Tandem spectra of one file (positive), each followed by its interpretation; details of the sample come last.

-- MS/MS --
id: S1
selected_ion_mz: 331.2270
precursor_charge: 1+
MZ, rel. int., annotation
105.036, 22, 
149.060, 100, C9H9O2+
175.076, 31, C11H11O2+
176.082, 25, 
193.122, 75, C12H17O2+
207.101, 21, C12H15O3+
207.137, 11, C13H19O2+
217.124, 26, 
231.138, 52, C15H19O2+
232.148, 68, 
233.152, 21, 
259.169, 29, C17H23O2+
271.168, 32, C18H23O2+
272.176, 12, C18H24O2+•
Ion formula C21H31O3+; adduct and structure open. It comes off at 384 s.

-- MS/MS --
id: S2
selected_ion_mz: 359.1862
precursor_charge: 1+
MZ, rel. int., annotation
111.081, 6, C7H11O+
149.061, 8, C9H9O2+
207.102, 10, C12H15O3+
219.100, 5, 
233.082, 100, C13H13O4+
234.084, 10, 
251.092, 51, C13H15O5+
252.096, 7, 
289.145, 5, C17H21O4+
299.165, 9, C19H23O3+
301.143, 36, C18H21O4+
302.148, 6, 
341.175, 18, C21H25O4+
359.186, 17, precursor
Ion formula C21H27O5+; adduct and structure open. It comes off at 395 s.

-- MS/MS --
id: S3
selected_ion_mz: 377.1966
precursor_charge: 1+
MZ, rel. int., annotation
149.058, 4, 
153.090, 12, C9H13O2+
207.101, 11, C12H15O3+
233.081, 100, C13H13O4+
234.085, 12, 
251.092, 60, C13H15O5+
252.096, 10, 
289.145, 8, C17H21O4+
299.169, 4, 
301.145, 55, C18H21O4+
302.147, 8, 
341.176, 28, C21H25O4+
359.186, 63, C21H27O5+
360.191, 10, 
Likely formula C21H28O6 ([M+H]+, ion C21H29O6+). Class: Benzopyrans. It comes off at 397 s.

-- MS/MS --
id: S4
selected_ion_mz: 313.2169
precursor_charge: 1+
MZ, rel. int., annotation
105.071, 13, C8H9+
111.081, 22, C7H11O+
133.101, 21, C10H13+
149.060, 13, C9H9O2+
175.112, 15, C12H15O+
193.122, 100, C12H17O2+
194.126, 13, 
199.077, 13, 
201.091, 44, C13H13O2+
217.122, 17, C14H17O2+
231.138, 16, C15H19O2+
257.154, 33, C17H21O2+
271.170, 22, C18H23O2+
313.217, 39, precursor
Ion formula C21H29O2+; adduct and structure open. It comes off at 400 s.

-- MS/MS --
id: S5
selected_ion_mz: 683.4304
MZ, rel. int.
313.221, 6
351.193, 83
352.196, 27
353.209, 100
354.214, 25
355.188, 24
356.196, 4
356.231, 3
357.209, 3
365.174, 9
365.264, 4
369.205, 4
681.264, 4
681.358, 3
Not annotated. It comes off at 402 s.

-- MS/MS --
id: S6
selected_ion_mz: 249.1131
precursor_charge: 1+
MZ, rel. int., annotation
145.067, 11, 
147.045, 52, C9H7O2+
161.023, 26, C9H5O3+
161.060, 12, C10H9O2+
171.044, 13, C11H7O2+
173.023, 19, 
175.039, 100, C10H7O3+
176.043, 19, 
184.051, 24, 
185.100, 12, 
188.058, 23, 
189.055, 16, C11H9O3+
213.092, 17, C14H13O2+
231.101, 28, C14H15O3+
Likely formula C14H16O4 ([M+H]+, ion C14H17O4+). It comes off at 408 s.

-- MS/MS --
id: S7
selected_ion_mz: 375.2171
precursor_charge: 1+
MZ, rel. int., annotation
109.102, 24, C8H13+
147.044, 10, C9H7O2+
173.060, 6, C11H9O2+
175.040, 11, C10H7O3+
213.091, 11, C14H13O2+
231.102, 100, C14H15O3+
232.105, 13, 
249.112, 44, C14H17O4+
250.117, 7, 
287.165, 10, C18H23O3+
299.166, 15, C19H23O3+
339.197, 8, C22H27O3+
357.207, 35, C22H29O4+
358.207, 8, 
Ion formula C22H31O5+; adduct and structure open. It comes off at 408 s.

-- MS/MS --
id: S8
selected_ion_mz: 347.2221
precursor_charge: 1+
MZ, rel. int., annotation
107.086, 19, C8H11+
147.044, 15, C9H7O2+
193.122, 100, C12H17O2+
194.127, 17, 
207.103, 16, C12H15O3+
217.121, 25, C14H17O2+
221.115, 26, 
231.139, 34, C15H19O2+
259.171, 26, 
269.155, 16, C18H21O2+
271.170, 81, C18H23O2+
285.185, 25, C19H25O2+
287.200, 20, C19H27O2+
311.200, 26, C21H27O2+
Likely formula C21H30O4 ([M+H]+, ion C21H31O4+). It comes off at 412 s.
Structure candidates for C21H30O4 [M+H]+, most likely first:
- Cannabimovone, C=C(C)C1CC(C(C)=O)C(O)C1c1c(O)cc(CCCCC)cc1O (18%)
- CCCCCc1cc(O)c2c(c1)OC(C)(C)C1CCC(OCO)=CC21 (13%)
- Cannabitriol, CCCCCc1cc(O)c2c(c1)OC(C)(C)C1=C2C(O)C(C)(O)CC1 (10%)
- CCCCCc1cc(O)c2c(c1)OC(C)(C)C1=C2CC(C)(O)C(O)C1 (3%)
- something else (56%)

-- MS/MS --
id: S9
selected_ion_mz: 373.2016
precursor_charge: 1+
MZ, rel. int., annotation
213.092, 7, C14H13O2+
219.101, 16, C13H15O3+
241.087, 10, C15H13O3+
257.117, 11, C16H17O3+
261.113, 18, C15H17O4+
275.127, 10, C16H19O4+
285.149, 14, C18H21O3+
297.149, 28, C19H21O3+
313.180, 32, C20H25O3+
315.160, 10, C19H23O4+
337.181, 23, C22H25O3+
355.191, 100, C22H27O4+
356.194, 18, 
373.201, 14, precursor
Ion formula C22H29O5+; adduct and structure open. It comes off at 415 s.

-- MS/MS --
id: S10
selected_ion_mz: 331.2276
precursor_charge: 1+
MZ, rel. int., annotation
107.050, 9, C7H7O+
109.101, 60, C8H13+
133.101, 11, C10H13+
135.044, 64, C8H7O2+
177.127, 9, C12H17O+
193.123, 80, C12H17O2+
194.125, 9, 
205.123, 100, C13H17O2+
206.126, 9, 
217.123, 22, C14H17O2+
231.138, 37, C15H19O2+
257.154, 16, C17H21O2+
271.169, 16, C18H23O2+
313.217, 25, C21H29O2+
Ion formula C21H31O3+; adduct and structure open. It comes off at 416 s.

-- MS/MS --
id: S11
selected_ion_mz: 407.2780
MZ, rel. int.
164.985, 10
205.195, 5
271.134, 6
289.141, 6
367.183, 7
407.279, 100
Unknown. It comes off at 420 s.

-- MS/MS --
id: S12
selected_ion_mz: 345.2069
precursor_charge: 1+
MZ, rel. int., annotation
163.076, 53, C10H11O2+
185.096, 30, C13H13O+
193.123, 46, C12H17O2+
199.076, 30, C13H11O2+
231.140, 40, 
233.154, 100, C15H21O2+
257.154, 39, C17H21O2+
269.155, 48, C18H21O2+
275.165, 47, C17H23O3+
285.187, 40, C19H25O2+
299.201, 47, C20H27O2+
309.186, 34, C21H25O2+
327.197, 73, C21H27O3+
345.207, 50, precursor
Ion formula C21H29O4+; adduct and structure open. It comes off at 423 s.

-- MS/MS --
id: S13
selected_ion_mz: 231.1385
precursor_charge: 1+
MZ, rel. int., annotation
174.068, 100, C11H10O2+•
175.071, 12, 
231.139, 65, precursor
Likely formula C15H18O2 ([M+H]+, ion C15H19O2+). Class: Benzopyrans. It comes off at 424 s.

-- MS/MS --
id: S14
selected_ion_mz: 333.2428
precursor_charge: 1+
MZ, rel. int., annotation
123.043, 14, C7H7O2+
135.117, 17, C10H15+
149.059, 8, C9H9O2+
181.122, 6, C11H17O2+
193.123, 100, C12H17O2+
194.126, 13, 
207.139, 9, C13H19O2+
231.138, 8, C15H19O2+
233.154, 12, C15H21O2+
235.170, 14, C15H23O2+
247.170, 10, C16H23O2+
259.170, 27, C17H23O2+
315.232, 52, C21H31O2+
316.236, 9, 
Ion formula C21H33O3+; adduct and structure open. It comes off at 427 s.

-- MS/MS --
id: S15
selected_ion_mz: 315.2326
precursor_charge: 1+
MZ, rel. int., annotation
81.070, 11, C6H9+
107.086, 8, C8H11+
109.102, 9, C8H13+
123.044, 20, C7H7O2+
135.117, 11, C10H15+
193.123, 100, C12H17O2+
194.126, 13, 
207.138, 11, C13H19O2+
217.123, 19, C14H17O2+
231.138, 16, C15H19O2+
233.154, 12, C15H21O2+
259.169, 25, C17H23O2+
273.185, 16, C18H25O2+
315.231, 15, precursor
Ion formula C21H31O2+; adduct and structure open. Possibly an in-source product of S14. It comes off at 428 s.

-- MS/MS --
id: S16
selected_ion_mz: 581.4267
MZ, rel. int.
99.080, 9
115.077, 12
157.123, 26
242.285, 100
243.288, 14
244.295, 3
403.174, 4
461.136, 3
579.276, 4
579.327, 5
No annotation. It comes off at 432 s.

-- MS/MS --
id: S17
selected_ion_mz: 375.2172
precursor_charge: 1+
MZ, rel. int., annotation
109.101, 19, C8H13+
147.044, 5, C9H7O2+
175.039, 8, C10H7O3+
213.091, 8, C14H13O2+
219.102, 28, C13H15O3+
231.102, 100, C14H15O3+
232.105, 14, 
249.112, 51, C14H17O4+
250.115, 8, 
283.133, 5, 
297.149, 4, C19H21O3+
339.196, 26, C22H27O3+
340.200, 6, 
357.206, 15, C22H29O4+
Ion formula C22H31O5+; adduct and structure open. It comes off at 436 s.

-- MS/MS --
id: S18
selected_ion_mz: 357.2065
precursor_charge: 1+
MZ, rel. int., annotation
105.034, 13, C7H5O+
109.102, 23, 
163.076, 16, C10H11O2+
173.060, 8, C11H9O2+
175.039, 19, C10H7O3+
213.092, 14, C14H13O2+
219.103, 33, C13H15O3+
231.102, 100, C14H15O3+
232.107, 12, 
233.118, 10, C14H17O3+
283.133, 11, C18H19O3+
297.148, 9, C19H21O3+
339.196, 32, C22H27O3+
357.206, 13, precursor
Ion formula C22H29O4+; adduct and structure open. Co-elutes with S17, which gives this ion as a fragment: possibly formed in the source. It comes off at 436 s.

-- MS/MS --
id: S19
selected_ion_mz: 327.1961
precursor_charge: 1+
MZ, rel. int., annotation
193.124, 33, 
199.076, 28, C13H11O2+
217.123, 19, C14H17O2+
231.138, 15, C15H19O2+
239.107, 24, C16H15O2+
257.117, 32, C16H17O3+
257.156, 16, 
269.154, 100, C18H21O2+
270.158, 29, 
285.186, 85, C19H25O2+
299.199, 20, C20H27O2+
309.184, 21, C21H25O2+
313.217, 16, 
327.197, 50, precursor
Ion formula C21H27O3+; adduct and structure open. It comes off at 437 s.
Structure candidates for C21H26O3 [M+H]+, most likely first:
- CC1CCC2(C)C3(C)CC(=O)CC24c2c(ccc(O)c2CC14C)O3 (10%)
- 8-hydroxycannabinol, CCCCCc1cc(O)c2c(c1)OC(C)(C)c1cc(O)c(C)cc1-2 (5%)
- something else (85%)

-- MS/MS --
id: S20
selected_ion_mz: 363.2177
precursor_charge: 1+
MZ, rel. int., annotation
123.081, 63, C8H11O+
147.081, 38, C10H11O+
165.091, 100, C10H13O2+
193.123, 30, C12H17O2+
215.107, 17, C14H15O2+
219.101, 26, C13H15O3+
259.170, 37, C17H23O2+
269.154, 94, C18H21O2+
270.157, 20, 
285.186, 68, C19H25O2+
287.165, 24, C18H23O3+
299.202, 17, C20H27O2+
327.197, 36, C21H27O3+
345.207, 40, C21H29O4+
Likely formula C21H30O5 ([M+H]+, ion C21H31O5+). It comes off at 438 s.

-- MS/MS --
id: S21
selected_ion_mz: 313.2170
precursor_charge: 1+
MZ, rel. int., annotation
133.101, 34, C10H13+
149.061, 64, 
175.113, 24, 
193.122, 100, C12H17O2+
201.091, 48, C13H13O2+
207.140, 18, 
217.122, 91, C14H17O2+
231.138, 46, C15H19O2+
233.155, 25, C15H21O2+
243.138, 23, C16H19O2+
257.154, 63, C17H21O2+
271.170, 38, C18H23O2+
295.208, 19, 
313.217, 85, precursor
Ion formula C21H29O2+; adduct and structure open. It comes off at 439 s.
Structure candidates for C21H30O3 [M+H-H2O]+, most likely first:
- 11-Hydroxy-THC, CCCCCc1cc(O)c2c(c1)OC(C)(C)C1CCC(CO)=CC21 (30%)
- 7-Hydroxycannabidiol, C=C(C)C1CCC(CO)=CC1c1c(O)cc(CCCCC)cc1O (14%)
- Cannabielsoin, C=C(C)C1CCC(C)(O)C2Oc3cc(CCCCC)cc(O)c3C12 (12%)
- 6beta-hydroxycannabidiol, C=C(C)C1CC(O)C(C)=CC1c1c(O)cc(CCCCC)cc1O (9%)
- CCCCCc1cc(O)c2c(c1)OC(C)(CC(O)C=C(C)C)C=C2 (6%)
- something else (29%)

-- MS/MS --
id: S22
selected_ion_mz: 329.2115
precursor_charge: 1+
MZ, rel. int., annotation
107.086, 35, C8H11+
175.077, 27, C11H11O2+
176.084, 14, C11H12O2+•
193.123, 100, C12H17O2+
207.102, 19, C12H15O3+
207.138, 43, C13H19O2+
217.123, 16, C14H17O2+
231.139, 58, C15H19O2+
232.145, 49, C15H20O2+•
233.150, 19, 
243.177, 21, 
271.170, 53, C18H23O2+
287.201, 75, C19H27O2+
311.201, 25, C21H27O2+
Ion formula C21H29O3+; adduct and structure open. It comes off at 453 s.

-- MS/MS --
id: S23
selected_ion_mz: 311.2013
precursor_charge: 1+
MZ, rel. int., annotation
175.075, 67, C11H11O2+
176.084, 57, C11H12O2+•
195.117, 32, C15H15+
208.090, 21, C15H12O+•
213.089, 27, 
217.124, 33, C14H17O2+
222.103, 25, C16H14O+•
223.112, 75, C16H15O+
231.137, 26, C15H19O2+
232.146, 87, C15H20O2+•
240.114, 31, C16H16O2+•
241.122, 100, C16H17O2+
296.177, 23, C20H24O2+•
311.200, 77, precursor
Ion formula C21H27O2+; adduct and structure open. Class: Benzopyrans. Co-elutes with S22, which gives this ion as a fragment: possibly formed in the source. It comes off at 456 s.

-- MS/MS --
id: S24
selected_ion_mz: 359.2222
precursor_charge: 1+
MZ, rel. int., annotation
109.102, 6, C8H13+
163.076, 6, 
175.076, 7, 
207.101, 8, C12H15O3+
219.101, 76, C13H15O3+
220.104, 13, 
232.146, 8, 
233.118, 14, C14H17O3+
261.151, 17, 
273.150, 14, C17H21O3+
285.150, 15, C18H21O3+
311.198, 9, 
341.213, 100, C22H29O3+
342.216, 15, 
C22H30O4, [M+H]+: Cannabidiolic acid or an isomer (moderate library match). C=C(C)C1CCC(C)=CC1c1c(O)cc(CCCCC)c(C(=O)O)c1O. Class: Benzene and substituted derivatives. It comes off at 462 s.

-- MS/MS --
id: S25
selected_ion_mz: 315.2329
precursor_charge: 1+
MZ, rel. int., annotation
93.070, 9, C7H9+
107.086, 10, C8H11+
123.044, 38, C7H7O2+
135.117, 18, C10H15+
193.123, 100, C12H17O2+
194.126, 13, 
207.139, 8, C13H19O2+
217.123, 8, C14H17O2+
231.138, 13, C15H19O2+
233.154, 12, C15H21O2+
235.170, 10, C15H23O2+
247.170, 13, C16H23O2+
259.170, 29, C17H23O2+
315.233, 22, precursor
Ion formula C21H31O2+; adduct and structure open. It comes off at 470 s.

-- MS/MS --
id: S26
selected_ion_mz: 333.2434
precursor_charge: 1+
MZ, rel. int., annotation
123.044, 12, C7H7O2+
135.117, 19, C10H15+
149.060, 7, C9H9O2+
181.121, 7, C11H17O2+
193.122, 71, C12H17O2+
194.126, 8, 
221.154, 7, C14H21O2+
231.136, 7, 
233.153, 12, C15H21O2+
235.171, 9, 
247.170, 12, C16H23O2+
259.169, 26, C17H23O2+
315.233, 100, C21H31O2+
316.235, 17, 
Ion formula C21H33O3+; adduct and structure open. It comes off at 470 s.

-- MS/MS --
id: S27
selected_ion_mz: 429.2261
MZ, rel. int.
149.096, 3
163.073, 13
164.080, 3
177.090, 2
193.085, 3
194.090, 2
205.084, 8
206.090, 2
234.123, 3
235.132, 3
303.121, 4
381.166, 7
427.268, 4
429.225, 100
No confident match or formula. It comes off at 472 s.

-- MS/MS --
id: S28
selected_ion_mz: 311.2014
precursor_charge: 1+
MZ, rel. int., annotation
180.093, 6, 
195.117, 28, C15H15+
205.102, 19, 
208.089, 25, C15H12O+•
209.094, 7, 
213.092, 9, C14H13O2+
219.117, 18, 
222.104, 28, C16H14O+•
223.112, 100, C16H15O+
224.115, 15, 
237.128, 10, C17H17O+
241.123, 28, C16H17O2+
293.191, 24, C21H25O+
311.202, 34, precursor
Cannabinol, CCCCCc1cc(O)c2c(c1)OC(C)(C)c1ccc(C)cc1-2 or a close isomer (C21H26O2, [M+H]+). It comes off at 491 s.
Structure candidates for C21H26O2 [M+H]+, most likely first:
- Cannabinol, CCCCCc1cc(O)c2c(c1)OC(C)(C)c1ccc(C)cc1-2 (23%)
- 2,4,6-trimethyl-3-pentyl-6H-benzo[c]chromen-1-ol, CCCCCc1c(C)c(O)c2c(c1C)OC(C)c1ccccc1-2 (7%)
- something else (70%)

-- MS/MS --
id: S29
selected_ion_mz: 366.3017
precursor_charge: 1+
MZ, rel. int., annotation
121.053, 5, 
124.040, 100, C6H6NO2+
125.044, 8, 
138.055, 5, C7H8NO2+
142.050, 44, C6H8NO3+
143.052, 5, 
203.052, 3, 
348.290, 9, C22H38NO2+
349.294, 3, 
366.302, 69, precursor
Likely formula C22H39NO3 ([M+H]+, ion C22H40NO3+). It comes off at 513 s.

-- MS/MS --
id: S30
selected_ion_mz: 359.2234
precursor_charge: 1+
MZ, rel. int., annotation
219.102, 50, C13H15O3+
220.106, 6, 
233.117, 5, C14H17O3+
261.149, 10, C16H21O3+
273.149, 8, C17H21O3+
285.149, 14, C18H21O3+
286.153, 3, 
299.166, 4, C19H23O3+
341.212, 100, C22H29O3+
342.216, 20, 
[M+H]+ of C22H30O4. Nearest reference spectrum Cannabidiolic acid, C=C(C)C1CCC(C)=CC1c1c(O)cc(CCCCC)c(C(=O)O)c1O; the fit is partial, so an isomer is as likely. Class: Benzenoids > Benzene and substituted derivatives. It comes off at 521 s.

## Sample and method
Source given for the study: food metagenome
Mass spectrometer: maXis
Study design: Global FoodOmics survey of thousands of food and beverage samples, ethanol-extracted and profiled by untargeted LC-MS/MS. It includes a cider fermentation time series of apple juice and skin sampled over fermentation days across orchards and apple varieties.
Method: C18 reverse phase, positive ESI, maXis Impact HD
Material: beverage
Extract: ethanol-water
Data set: GFOP - Food - Plate1-26;28
Tags: Food, Global FoodOmics, GFOP, Beverage
MassIVE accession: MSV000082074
